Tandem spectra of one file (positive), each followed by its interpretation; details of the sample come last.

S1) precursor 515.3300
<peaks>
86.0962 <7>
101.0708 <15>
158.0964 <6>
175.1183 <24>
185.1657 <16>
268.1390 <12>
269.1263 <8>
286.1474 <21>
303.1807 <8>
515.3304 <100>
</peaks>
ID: Ion C22H43N8O6+, likely [M+H]+ of C22H42N8O6; structure open. Class: Polypeptides. Eluted at 24 s.
Peaks:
- 515.3304 precursor
- 303.1807 C15H27O6+
- 269.1263 C12H13N8+
- 268.1390 C9H16N8O2+•
- 175.1183 C6H15N4O2+
- 158.0964 C11H12N+
- 101.0708 C4H9N2O+
- 86.0962 C5H12N+
Structure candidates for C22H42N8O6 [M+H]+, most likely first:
- 10% CC(C)CC(NC(=O)C(N)C(C)C)C(=O)NC(CCC(N)=O)C(=O)NC(CCCNC(=N)N)C(=O)O (in silico)
- 3% CCC(C)C(NC(=O)C(N)C(C)C)C(=O)NC(CCC(N)=O)C(=O)NC(CCCNC(=N)N)C(=O)O (in silico)
- 87% not listed

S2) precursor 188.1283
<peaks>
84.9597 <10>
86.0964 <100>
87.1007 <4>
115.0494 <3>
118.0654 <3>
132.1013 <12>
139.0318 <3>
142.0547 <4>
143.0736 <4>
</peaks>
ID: Ion C9H18NO3+, likely [M+H]+ of C9H17NO3; structure open. Eluted at 192 s.
Peaks:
- 132.1013 C6H14NO2+
- 86.0964 C5H12N+
Structure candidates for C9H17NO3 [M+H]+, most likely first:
- 14% 4-methyl-2-(propanoylamino)pentanoic acid, CCC(=O)NC(CC(C)C)C(=O)O
- 86% not listed

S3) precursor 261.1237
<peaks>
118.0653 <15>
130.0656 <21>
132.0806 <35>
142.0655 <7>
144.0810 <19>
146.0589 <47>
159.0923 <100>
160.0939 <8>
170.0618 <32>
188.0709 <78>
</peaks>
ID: Ion C14H17N2O3+, likely [M+H]+ of C14H16N2O3; structure open. Class: Carboxylic acids and derivatives. Eluted at 213 s.
Peaks:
- 188.0709 C11H10NO2+
- 159.0923 C10H11N2+
- 144.0810 C10H10N+
- 142.0655 C10H8N+
- 132.0806 C9H10N+
- 130.0656 C9H8N+
- 118.0653 C8H8N+
Structure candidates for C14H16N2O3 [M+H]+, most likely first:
- 12% 3-(1H-indol-3-yl)-2-(propanoylamino)propanoic acid, CCC(=O)NC(Cc1c[nH]c2ccccc12)C(=O)O (in silico)
- 88% not listed

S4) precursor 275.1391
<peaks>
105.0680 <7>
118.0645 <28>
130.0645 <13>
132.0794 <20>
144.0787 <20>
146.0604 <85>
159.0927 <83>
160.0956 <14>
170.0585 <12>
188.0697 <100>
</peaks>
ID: Ion C15H19N2O3+, likely [M+H]+ of C15H18N2O3; structure open. Class: Carboxylic acids and derivatives. Eluted at 236 s.
Peaks:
- 188.0697 C11H10NO2+
- 146.0604 C9H8NO+
- 130.0645 C9H8N+
- 118.0645 C8H8N+
Structure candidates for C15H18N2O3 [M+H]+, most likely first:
- 7% C4:0 N-Acyl Tryptophan, CCCC(=O)NC(Cc1c[nH]c2ccccc12)C(=O)O (in silico)
- 5% 3-(1H-indol-3-yl)-2-(2-methylpropanamido)propanoic acid, CC(C)C(=O)NC(Cc1c[nH]c2ccccc12)C(=O)O
- 88% not listed

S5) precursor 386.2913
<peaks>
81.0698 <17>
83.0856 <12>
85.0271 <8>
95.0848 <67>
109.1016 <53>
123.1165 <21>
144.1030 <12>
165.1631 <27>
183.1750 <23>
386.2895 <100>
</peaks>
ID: Composition C21H40NO5+; not identified further. Eluted at 318 s.
Peaks:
- 386.2895 precursor
- 183.1750 C12H23O+
- 165.1631 C12H21+
- 123.1165 C9H15+
- 109.1016 C8H13+
- 95.0848 C7H11+
- 83.0856 C6H11+
- 81.0698 C6H9+

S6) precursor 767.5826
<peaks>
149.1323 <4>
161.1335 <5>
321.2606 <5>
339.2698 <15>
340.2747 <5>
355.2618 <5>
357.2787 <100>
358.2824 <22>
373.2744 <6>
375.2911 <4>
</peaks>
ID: Composition C48H79O7+; not identified further. This ion alone may not settle the call. Eluted at 336 s.
Peaks:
- 373.2744 C24H37O3+
- 357.2787 C24H37O2+
- 355.2618 C24H35O2+

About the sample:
Source: Acinonyx jubatus
Mass spectrometer: maXis
Preparation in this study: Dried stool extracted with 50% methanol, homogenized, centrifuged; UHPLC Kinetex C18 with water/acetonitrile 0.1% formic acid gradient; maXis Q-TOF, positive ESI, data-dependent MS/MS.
Run details: material: feces; treatment: Special Beef diet; health: healthy
Title: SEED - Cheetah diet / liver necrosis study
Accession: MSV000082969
